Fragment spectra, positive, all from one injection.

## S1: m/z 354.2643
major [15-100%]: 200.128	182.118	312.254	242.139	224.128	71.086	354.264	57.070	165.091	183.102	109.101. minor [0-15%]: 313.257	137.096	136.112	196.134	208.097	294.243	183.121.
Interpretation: The ion is C20H36NO4+. It comes off at 5.3 min.
Peak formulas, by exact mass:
  57.070 C4H9+
  71.086 C5H11+
  109.101 C8H13+
  136.112 C9H14N+
  137.096 C9H13O+
  165.091 C10H13O2+
  182.118 C10H16NO2+
  183.102 C10H15O3+
  196.134 C11H18NO2+
  200.128 C10H18NO3+
  224.128 C12H18NO3+
  242.139 C12H20NO4+
  294.243 C18H32NO2+
  312.254 C18H34NO3+
  354.264 C20H36NO4+ (precursor)

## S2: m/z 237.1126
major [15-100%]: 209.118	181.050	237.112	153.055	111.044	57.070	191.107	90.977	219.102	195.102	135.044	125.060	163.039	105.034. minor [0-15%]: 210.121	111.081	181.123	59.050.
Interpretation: The ion is C13H17O4+. It comes off at 5.4 min.
Peak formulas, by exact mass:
  57.070 C4H9+
  59.050 C3H7O+
  105.034 C7H5O+
  111.044 C6H7O2+
  111.081 C7H11O+
  125.060 C7H9O2+
  135.044 C8H7O2+
  153.055 C8H9O3+
  163.039 C9H7O3+
  181.050 C9H9O4+
  181.123 C11H17O2+
  191.107 C12H15O2+
  195.102 C11H15O3+
  209.118 C12H17O3+
  219.102 C13H15O3+
  237.112 C13H17O4+ (precursor)

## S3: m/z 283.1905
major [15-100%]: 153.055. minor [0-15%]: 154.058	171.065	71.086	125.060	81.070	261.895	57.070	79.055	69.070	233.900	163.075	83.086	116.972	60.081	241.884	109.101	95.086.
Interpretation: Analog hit: Dibutyl phthalate | CCCCOC(=O)c1ccccc1C(=O)OCCCC | [M+H]+ | delta +4.0313 | +H4. 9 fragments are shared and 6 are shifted. So [M+H]+ of C16H26O4. The formula is firmer than the structure. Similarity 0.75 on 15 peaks. It comes off at 5.5 min.
Peak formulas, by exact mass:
  69.070 C5H9+
  71.086 C5H11+
  81.070 C6H9+
  95.086 C7H11+
  109.101 C8H13+
  125.060 C7H9O2+
  153.055 C8H9O3+
  171.065 C8H11O4+

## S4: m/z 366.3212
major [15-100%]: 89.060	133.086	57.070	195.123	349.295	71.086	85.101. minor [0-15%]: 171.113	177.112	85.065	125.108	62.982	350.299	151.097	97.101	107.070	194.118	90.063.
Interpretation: C19H44NO5+; most likely C19H40O5 as [M+NH4]+. No structure assigned. Class: Organooxygen compounds. It comes off at 5.5 min.
Peak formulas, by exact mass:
  57.070 C4H9+
  71.086 C5H11+
  85.065 C5H9O+
  85.101 C6H13+
  97.101 C7H13+
  107.070 C4H11O3+
  151.097 C6H15O4+
  195.123 C8H19O5+
  349.295 C19H41O5+
Possible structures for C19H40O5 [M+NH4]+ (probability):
  2-[2-[2-(2-undecoxyethoxy)ethoxy]ethoxy]ethanol, CCCCCCCCCCCOCCOCCOCCOCCO: 50%
  2-[2-[2-[2-(9-methyldecoxy)ethoxy]ethoxy]ethoxy]ethanol, CC(C)CCCCCCCCOCCOCCOCCOCCO: 4%
  not listed: 46%

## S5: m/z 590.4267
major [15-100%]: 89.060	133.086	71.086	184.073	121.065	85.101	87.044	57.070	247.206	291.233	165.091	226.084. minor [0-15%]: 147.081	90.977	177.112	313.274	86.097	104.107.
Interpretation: Level 4: C31H60NO9+. It comes off at 5.6 min.
Peak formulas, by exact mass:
  57.070 C4H9+
  71.086 C5H11+
  85.101 C6H13+
  87.044 C4H7O2+
  121.065 C8H9O+
  147.081 C10H11O+
  165.091 C10H13O2+
  184.073 C9H12O4+•
  226.084 C11H14O5+•
  247.206 C17H27O+
  291.233 C19H31O2+
  313.274 C19H37O3+

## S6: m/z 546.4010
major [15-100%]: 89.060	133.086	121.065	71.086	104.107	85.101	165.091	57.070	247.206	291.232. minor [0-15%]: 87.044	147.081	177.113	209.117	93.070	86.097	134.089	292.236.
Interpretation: The ion is C29H56NO8+. Class: Phenol ethers. It comes off at 5.6 min.
Peak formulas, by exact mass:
  57.070 C4H9+
  71.086 C5H11+
  85.101 C6H13+
  87.044 C4H7O2+
  93.070 C7H9+
  121.065 C8H9O+
  147.081 C10H11O+
  165.091 C10H13O2+
  209.117 C12H17O3+
  247.206 C17H27O+
  291.232 C19H31O2+

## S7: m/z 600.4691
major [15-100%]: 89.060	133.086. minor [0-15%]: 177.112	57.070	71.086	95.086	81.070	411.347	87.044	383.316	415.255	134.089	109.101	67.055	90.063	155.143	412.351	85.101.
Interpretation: Formula C30H62O10, ion [M+NH4]+. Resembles Polidocanol (CCCCCCCCCCCCOCCOCCOCCOCCOCCOCCOCCOCCOCCO) but not peak for peak; possibly an isomer. Chain isomers are possible. Class: Organooxygen compounds. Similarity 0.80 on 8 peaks. It comes off at 5.7 min.
Peak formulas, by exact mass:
  57.070 C4H9+
  71.086 C5H11+
  85.101 C6H13+
  89.060 C4H9O2+
  133.086 C6H13O3+
  177.112 C8H17O4+

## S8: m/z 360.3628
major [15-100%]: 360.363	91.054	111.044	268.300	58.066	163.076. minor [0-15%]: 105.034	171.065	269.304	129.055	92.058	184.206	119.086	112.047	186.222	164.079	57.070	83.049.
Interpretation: Cetalkonium, CCCCCCCCCCCCCCCC[N+](C)(C)Cc1ccccc1 or a close isomer (C25H46N, [M]+). Class: Benzene and substituted derivatives. It comes off at 5.7 min.
Peak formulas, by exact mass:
  58.066 C3H8N+
  91.054 C7H7+
  119.086 C9H11+
  184.206 C12H26N+
  268.300 C18H38N+
  360.363 C25H46N+ (precursor)
Possible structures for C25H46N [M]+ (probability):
  Cetalkonium, CCCCCCCCCCCCCCCC[N+](C)(C)Cc1ccccc1: 96%
  not listed: 4%

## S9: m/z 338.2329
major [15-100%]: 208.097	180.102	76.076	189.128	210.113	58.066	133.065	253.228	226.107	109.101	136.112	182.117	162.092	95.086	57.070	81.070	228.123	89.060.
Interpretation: The ion is C19H32NO4+. It comes off at 5.7 min.
Peak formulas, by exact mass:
  57.070 C4H9+
  58.066 C3H8N+
  76.076 C3H10NO+
  81.070 C6H9+
  95.086 C7H11+
  109.101 C8H13+
  133.065 C9H9O+
  136.112 C9H14N+
  162.092 C10H12NO+
  180.102 C10H14NO2+
  182.117 C10H16NO2+
  189.128 C13H17O+
  208.097 C11H14NO3+
  210.113 C11H16NO3+
  226.107 C11H16NO4+
  228.123 C11H18NO4+

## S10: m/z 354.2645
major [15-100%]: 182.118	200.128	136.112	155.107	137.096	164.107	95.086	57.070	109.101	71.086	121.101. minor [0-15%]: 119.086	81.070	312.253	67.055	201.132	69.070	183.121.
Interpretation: The ion is C20H36NO4+. It comes off at 6.0 min.
Peak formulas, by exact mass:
  57.070 C4H9+
  67.055 C5H7+
  69.070 C5H9+
  71.086 C5H11+
  81.070 C6H9+
  95.086 C7H11+
  109.101 C8H13+
  119.086 C9H11+
  121.101 C9H13+
  136.112 C9H14N+
  137.096 C9H13O+
  155.107 C9H15O2+
  164.107 C10H14NO+
  182.118 C10H16NO2+
  200.128 C10H18NO3+
  312.253 C18H34NO3+

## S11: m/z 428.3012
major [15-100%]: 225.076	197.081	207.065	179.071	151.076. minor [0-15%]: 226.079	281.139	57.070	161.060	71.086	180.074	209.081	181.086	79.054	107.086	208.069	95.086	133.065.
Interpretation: C23H42NO6+; most likely C23H38O6 as [M+NH4]+. No structure assigned. It comes off at 6.3 min.
Peak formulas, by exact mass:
  57.070 C4H9+
  71.086 C5H11+
  151.076 C9H11O2+
  161.060 C10H9O2+
  179.071 C10H11O3+
  197.081 C10H13O4+
  207.065 C11H11O4+
  225.076 C11H13O5+

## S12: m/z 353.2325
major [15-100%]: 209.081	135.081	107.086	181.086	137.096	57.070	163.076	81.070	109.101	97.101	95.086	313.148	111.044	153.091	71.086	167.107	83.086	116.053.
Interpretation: The ion is C20H33O5+. It comes off at 6.3 min.
Peak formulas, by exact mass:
  57.070 C4H9+
  71.086 C5H11+
  81.070 C6H9+
  83.086 C6H11+
  95.086 C7H11+
  97.101 C7H13+
  107.086 C8H11+
  109.101 C8H13+
  111.044 C6H7O2+
  135.081 C9H11O+
  137.096 C9H13O+
  153.091 C9H13O2+
  163.076 C10H11O2+
  167.107 C10H15O2+
  181.086 C10H13O3+
  209.081 C11H13O4+

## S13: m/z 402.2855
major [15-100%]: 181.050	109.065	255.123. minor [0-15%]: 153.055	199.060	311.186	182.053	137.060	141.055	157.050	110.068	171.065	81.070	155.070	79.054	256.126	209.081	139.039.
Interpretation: C21H40NO6+; most likely C21H36O6 as [M+NH4]+. No structure assigned. It comes off at 6.4 min.
Peak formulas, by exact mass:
  81.070 C6H9+
  109.065 C7H9O+
  137.060 C8H9O2+
  141.055 C7H9O3+
  153.055 C8H9O3+
  157.050 C7H9O4+
  171.065 C8H11O4+
  181.050 C9H9O4+
  199.060 C9H11O5+
Possible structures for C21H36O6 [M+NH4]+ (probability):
  tributyl cyclohexane-1,2,4-tricarboxylate, CCCCOC(=O)C1CCC(C(=O)OCCCC)C(C(=O)OCCCC)C1: 22%
  tributyl cyclohexane-1,2,3-tricarboxylate, CCCCOC(=O)C1CCCC(C(=O)OCCCC)C1C(=O)OCCCC: 13%
  tributyl cyclohexane-1,3,5-tricarboxylate, CCCCOC(=O)C1CC(C(=O)OCCCC)CC(C(=O)OCCCC)C1: 11%
  tris(2-methylpropyl) cyclohexane-1,2,3-tricarboxylate, CC(C)COC(=O)C1CCCC(C(=O)OCC(C)C)C1C(=O)OCC(C)C: 9%
  tris(2-methylpropyl) cyclohexane-1,3,5-tricarboxylate, CC(C)COC(=O)C1CC(C(=O)OCC(C)C)CC(C(=O)OCC(C)C)C1: 7%
  not listed: 38%

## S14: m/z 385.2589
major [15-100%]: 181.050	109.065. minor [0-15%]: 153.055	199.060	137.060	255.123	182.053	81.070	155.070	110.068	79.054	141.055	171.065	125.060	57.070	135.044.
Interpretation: C21H37O6+; most likely C21H36O6 as [M+H]+. No structure assigned. It comes off at 6.4 min.
Peak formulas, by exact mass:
  79.054 C6H7+
  81.070 C6H9+
  109.065 C7H9O+
  137.060 C8H9O2+
  141.055 C7H9O3+
  153.055 C8H9O3+
  155.070 C8H11O3+
  171.065 C8H11O4+
  181.050 C9H9O4+
  199.060 C9H11O5+
  255.123 C13H19O5+
Possible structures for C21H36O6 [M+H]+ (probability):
  tributyl cyclohexane-1,2,3-tricarboxylate, CCCCOC(=O)C1CCCC(C(=O)OCCCC)C1C(=O)OCCCC: 22%
  tributyl cyclohexane-1,2,4-tricarboxylate, CCCCOC(=O)C1CCC(C(=O)OCCCC)C(C(=O)OCCCC)C1: 15%
  tris(2-methylpropyl) cyclohexane-1,2,3-tricarboxylate, CC(C)COC(=O)C1CCCC(C(=O)OCC(C)C)C1C(=O)OCC(C)C: 9%
  tributyl cyclohexane-1,3,5-tricarboxylate, CCCCOC(=O)C1CC(C(=O)OCCCC)CC(C(=O)OCCCC)C1: 6%
  tris(2-methylpropyl) cyclohexane-1,2,4-tricarboxylate, CC(C)COC(=O)C1CCC(C(=O)OCC(C)C)C(C(=O)OCC(C)C)C1: 6%
  not listed: 42%

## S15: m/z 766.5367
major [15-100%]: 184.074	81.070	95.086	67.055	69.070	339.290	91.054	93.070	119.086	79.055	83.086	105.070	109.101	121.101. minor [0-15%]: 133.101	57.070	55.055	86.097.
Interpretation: The ion is C43H77NO8P+. Class: Glycerophospholipids. It comes off at 6.4 min.
Peak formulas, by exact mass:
  55.055 C4H7+
  57.070 C4H9+
  67.055 C5H7+
  69.070 C5H9+
  79.055 C6H7+
  81.070 C6H9+
  83.086 C6H11+
  86.097 C5H12N+
  91.054 C7H7+
  93.070 C7H9+
  95.086 C7H11+
  105.070 C8H9+
  109.101 C8H13+
  119.086 C9H11+
  121.101 C9H13+
  133.101 C10H13+
  184.074 C5H15NO4P+
  339.290 C21H39O3+

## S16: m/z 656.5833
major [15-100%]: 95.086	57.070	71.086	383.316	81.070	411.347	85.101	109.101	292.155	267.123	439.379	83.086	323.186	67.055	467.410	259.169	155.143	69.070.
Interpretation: The ion is C39H78NO6+. Class: Glycerolipids. It comes off at 6.4 min.
Peak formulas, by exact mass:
  57.070 C4H9+
  67.055 C5H7+
  69.070 C5H9+
  71.086 C5H11+
  81.070 C6H9+
  83.086 C6H11+
  85.101 C6H13+
  95.086 C7H11+
  109.101 C8H13+
  155.143 C10H19O+
  259.169 C17H23O2+
  383.316 C23H43O4+
  411.347 C25H47O4+
  439.379 C27H51O4+
  467.410 C29H55O4+

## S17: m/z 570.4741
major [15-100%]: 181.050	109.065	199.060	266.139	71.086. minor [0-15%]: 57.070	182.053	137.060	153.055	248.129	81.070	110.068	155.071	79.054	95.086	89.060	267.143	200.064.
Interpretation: The ion is C33H64NO6+. It comes off at 6.5 min.
Peak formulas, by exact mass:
  57.070 C4H9+
  71.086 C5H11+
  81.070 C6H9+
  109.065 C7H9O+
  137.060 C8H9O2+
  153.055 C8H9O3+
  181.050 C9H9O4+
  199.060 C9H11O5+
  248.129 C14H18NO3+
  266.139 C14H20NO4+

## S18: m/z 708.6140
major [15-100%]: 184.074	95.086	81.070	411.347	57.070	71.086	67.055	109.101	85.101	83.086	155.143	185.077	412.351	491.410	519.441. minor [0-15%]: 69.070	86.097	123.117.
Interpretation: Level 4: C43H82NO6+. It comes off at 6.6 min.
Peak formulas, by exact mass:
  57.070 C4H9+
  67.055 C5H7+
  69.070 C5H9+
  71.086 C5H11+
  81.070 C6H9+
  83.086 C6H11+
  85.101 C6H13+
  95.086 C7H11+
  109.101 C8H13+
  123.117 C9H15+
  155.143 C10H19O+
  184.074 C9H12O4+•
  411.347 C25H47O4+
  491.410 C31H55O4+
  519.441 C33H59O4+

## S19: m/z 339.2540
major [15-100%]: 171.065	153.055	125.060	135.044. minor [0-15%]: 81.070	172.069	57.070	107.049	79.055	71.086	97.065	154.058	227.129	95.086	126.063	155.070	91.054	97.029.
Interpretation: C20H35O4+; most likely C20H34O4 as [M+H]+. No structure assigned. It comes off at 6.6 min.
Peak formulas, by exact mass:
  57.070 C4H9+
  71.086 C5H11+
  79.055 C6H7+
  81.070 C6H9+
  97.065 C6H9O+
  107.049 C7H7O+
  125.060 C7H9O2+
  135.044 C8H7O2+
  153.055 C8H9O3+
  171.065 C8H11O4+

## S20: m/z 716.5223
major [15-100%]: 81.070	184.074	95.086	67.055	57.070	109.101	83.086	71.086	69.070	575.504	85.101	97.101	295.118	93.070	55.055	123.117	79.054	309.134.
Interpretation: The ion is C39H75NO8P+. Class: Glycerophospholipids. It comes off at 6.7 min.
Peak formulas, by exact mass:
  55.055 C4H7+
  57.070 C4H9+
  67.055 C5H7+
  69.070 C5H9+
  71.086 C5H11+
  79.054 C6H7+
  81.070 C6H9+
  83.086 C6H11+
  85.101 C6H13+
  93.070 C7H9+
  95.086 C7H11+
  97.101 C7H13+
  109.101 C8H13+
  123.117 C9H15+
  184.074 C5H15NO4P+
  575.504 C37H67O4+

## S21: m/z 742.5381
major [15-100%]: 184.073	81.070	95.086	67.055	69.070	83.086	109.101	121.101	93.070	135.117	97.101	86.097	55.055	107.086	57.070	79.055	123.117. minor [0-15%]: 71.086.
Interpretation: The ion is C41H77NO8P+. Class: Glycerophospholipids. It comes off at 6.7 min.
Peak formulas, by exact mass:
  55.055 C4H7+
  57.070 C4H9+
  67.055 C5H7+
  69.070 C5H9+
  71.086 C5H11+
  79.055 C6H7+
  81.070 C6H9+
  83.086 C6H11+
  86.097 C5H12N+
  93.070 C7H9+
  95.086 C7H11+
  97.101 C7H13+
  107.086 C8H11+
  109.101 C8H13+
  121.101 C9H13+
  123.117 C9H15+
  135.117 C10H15+
  184.073 C5H15NO4P+

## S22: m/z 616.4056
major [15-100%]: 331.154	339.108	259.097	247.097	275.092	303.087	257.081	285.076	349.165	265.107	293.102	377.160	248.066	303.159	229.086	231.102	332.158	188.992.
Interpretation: No confident match or formula. It comes off at 6.8 min.

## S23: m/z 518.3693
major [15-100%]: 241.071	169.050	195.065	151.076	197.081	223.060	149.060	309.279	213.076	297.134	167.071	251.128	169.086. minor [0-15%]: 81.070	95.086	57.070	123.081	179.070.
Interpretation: C27H52NO8+; most likely C27H48O8 as [M+NH4]+. No structure assigned. It comes off at 6.8 min.
Peak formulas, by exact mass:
  57.070 C4H9+
  81.070 C6H9+
  95.086 C7H11+
  123.081 C8H11O+
  149.060 C9H9O2+
  151.076 C9H11O2+
  167.071 C9H11O3+
  169.050 C8H9O4+
  169.086 C9H13O3+
  179.070 C10H11O3+
  195.065 C10H11O4+
  197.081 C10H13O4+
  213.076 C10H13O5+
  223.060 C11H11O5+
  241.071 C11H13O6+
  251.128 C14H19O4+
  309.279 C20H37O2+

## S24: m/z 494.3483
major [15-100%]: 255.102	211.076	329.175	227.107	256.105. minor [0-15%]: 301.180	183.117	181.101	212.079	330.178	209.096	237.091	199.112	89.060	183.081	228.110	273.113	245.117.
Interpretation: C28H48NO6+; most likely C28H44O6 as [M+NH4]+. No structure assigned. Class: Fatty Acyls. It comes off at 6.8 min.
Peak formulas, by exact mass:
  181.101 C14H13+
  183.117 C14H15+
  211.076 C14H11O2+
  227.107 C15H15O2+
  255.102 C16H15O3+

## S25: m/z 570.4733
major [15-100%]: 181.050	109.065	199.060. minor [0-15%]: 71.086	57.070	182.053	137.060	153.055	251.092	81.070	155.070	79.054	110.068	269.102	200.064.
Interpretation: C33H64NO6+; most likely C33H60O6 as [M+NH4]+. No structure assigned. It comes off at 6.9 min.
Peak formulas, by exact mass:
  57.070 C4H9+
  71.086 C5H11+
  81.070 C6H9+
  109.065 C7H9O+
  137.060 C8H9O2+
  153.055 C8H9O3+
  181.050 C9H9O4+
  199.060 C9H11O5+
Possible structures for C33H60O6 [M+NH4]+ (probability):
  tris(2-ethylhexyl) cyclohexane-1,2,4-tricarboxylate, CCCCC(CC)COC(=O)C1CCC(C(=O)OCC(CC)CCCC)C(C(=O)OCC(CC)CCCC)C1: 19%
  tris(2-ethylhexyl) cyclohexane-1,2,3-tricarboxylate, CCCCC(CC)COC(=O)C1CCCC(C(=O)OCC(CC)CCCC)C1C(=O)OCC(CC)CCCC: 5%
  tris(2-ethylhexyl) cyclohexane-1,3,5-tricarboxylate, CCCCC(CC)COC(=O)C1CC(C(=O)OCC(CC)CCCC)CC(C(=O)OCC(CC)CCCC)C1: 5%
  tris(6-methylheptyl) cyclohexane-1,2,4-tricarboxylate, CC(C)CCCCCOC(=O)C1CCC(C(=O)OCCCCCC(C)C)C(C(=O)OCCCCCC(C)C)C1: 4%
  trioctyl cyclohexane-1,2,4-tricarboxylate, CCCCCCCCOC(=O)C1CCC(C(=O)OCCCCCCCC)C(C(=O)OCCCCCCCC)C1: 4%
  not listed: 63%

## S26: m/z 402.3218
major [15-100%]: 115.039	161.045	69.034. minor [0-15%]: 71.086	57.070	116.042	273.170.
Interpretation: The ion is C22H44NO5+. It comes off at 6.9 min.
Peak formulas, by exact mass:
  57.070 C4H9+
  69.034 C4H5O+
  71.086 C5H11+
  115.039 C5H7O3+
  161.045 C6H9O5+

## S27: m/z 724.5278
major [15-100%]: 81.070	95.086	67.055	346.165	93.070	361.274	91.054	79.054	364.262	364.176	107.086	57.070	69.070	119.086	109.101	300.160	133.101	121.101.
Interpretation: The ion is C41H75NO7P+. Class: Glycerophospholipids. It comes off at 6.9 min.
Peak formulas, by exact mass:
  57.070 C4H9+
  67.055 C5H7+
  69.070 C5H9+
  79.054 C6H7+
  81.070 C6H9+
  91.054 C7H7+
  93.070 C7H9+
  95.086 C7H11+
  107.086 C8H11+
  109.101 C8H13+
  119.086 C9H11+
  121.101 C9H13+
  133.101 C10H13+
  300.160 C18H22NO3+
  361.274 C23H37O3+
  364.262 C18H39NO4P+

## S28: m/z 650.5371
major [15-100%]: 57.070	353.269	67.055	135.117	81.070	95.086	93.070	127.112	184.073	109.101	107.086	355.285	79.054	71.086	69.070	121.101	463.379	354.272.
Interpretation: triacylglycerol; TG 36:3; C39H68O6; [M+NH4]+. It comes off at 6.9 min.
Peak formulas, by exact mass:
  57.070 C4H9+
  67.055 C5H7+
  69.070 C5H9+
  71.086 C5H11+
  79.054 C6H7+
  81.070 C6H9+
  93.070 C7H9+
  95.086 C7H11+
  107.086 C8H11+
  109.101 C8H13+
  121.101 C9H13+
  127.112 C8H15O+
  135.117 C10H15+
  353.269 C21H37O4+
  355.285 C21H39O4+
  463.379 C29H51O4+

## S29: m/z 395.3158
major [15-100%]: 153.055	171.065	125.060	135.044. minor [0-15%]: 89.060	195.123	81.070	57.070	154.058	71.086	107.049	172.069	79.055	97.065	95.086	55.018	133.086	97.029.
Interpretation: C24H43O4+; most likely C24H42O4 as [M+H]+. No structure assigned. It comes off at 7.1 min.
Peak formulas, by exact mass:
  55.018 C3H3O+
  57.070 C4H9+
  71.086 C5H11+
  79.055 C6H7+
  81.070 C6H9+
  95.086 C7H11+
  97.065 C6H9O+
  107.049 C7H7O+
  125.060 C7H9O2+
  135.044 C8H7O2+
  153.055 C8H9O3+
  171.065 C8H11O4+

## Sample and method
Organism: Mus musculus
Acquired on: Q Exactive
Method: C18 positive mode DDA Q Exactive
Project: Maternal Infant Mouse Antibiotics
Tags: antibiotics, milk
